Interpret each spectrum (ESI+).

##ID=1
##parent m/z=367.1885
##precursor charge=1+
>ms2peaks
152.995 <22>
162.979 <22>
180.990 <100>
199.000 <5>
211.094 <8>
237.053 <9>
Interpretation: Ion C16H32O7P+, likely [M+H]+ of C16H31O7P; structure open. Class: Organic phosphonic acids and derivatives. Observed at 5.5 min.
Possible structures for C16H31O7P [M+H]+ (probability): CCCCOC(=O)CC(C(=O)O)P(=O)(OCCCC)OCCCC (in silico) 7% | CCCCOC(=O)CC(C(=O)OCCCC)P(=O)(OCC)OCC (in silico) 5% | none of these 88%
Peak formulas, by exact mass: 152.995 C3H6O5P+ | 162.979 C4H4O5P+ | 180.990 C4H6O6P+ | 199.000 C4H8O7P+ | 237.053 C8H14O6P+

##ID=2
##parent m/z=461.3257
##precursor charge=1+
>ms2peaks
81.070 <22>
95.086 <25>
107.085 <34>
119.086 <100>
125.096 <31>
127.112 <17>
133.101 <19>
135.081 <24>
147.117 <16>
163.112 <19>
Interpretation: Ion formula C28H45O5+; adduct and structure open. Observed at 5.6 min.
Peak formulas, by exact mass: 81.070 C6H9+ | 95.086 C7H11+ | 107.085 C8H11+ | 119.086 C9H11+ | 127.112 C8H15O+ | 133.101 C10H13+ | 135.081 C9H11O+ | 147.117 C11H15+ | 163.112 C11H15O+

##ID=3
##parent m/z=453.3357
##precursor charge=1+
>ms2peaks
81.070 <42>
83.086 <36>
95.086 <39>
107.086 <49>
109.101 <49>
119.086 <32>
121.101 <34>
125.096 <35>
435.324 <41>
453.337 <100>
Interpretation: Ion formula C30H45O3+; adduct and structure open. Observed at 5.5 min.
Peak formulas, by exact mass: 81.070 C6H9+ | 83.086 C6H11+ | 95.086 C7H11+ | 107.086 C8H11+ | 109.101 C8H13+ | 119.086 C9H11+ | 121.101 C9H13+ | 453.337 precursor

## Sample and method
MS platform: Q Exactive
Method: C18 RP-UHPLC Q Exactive positive
Run type: blank
Title: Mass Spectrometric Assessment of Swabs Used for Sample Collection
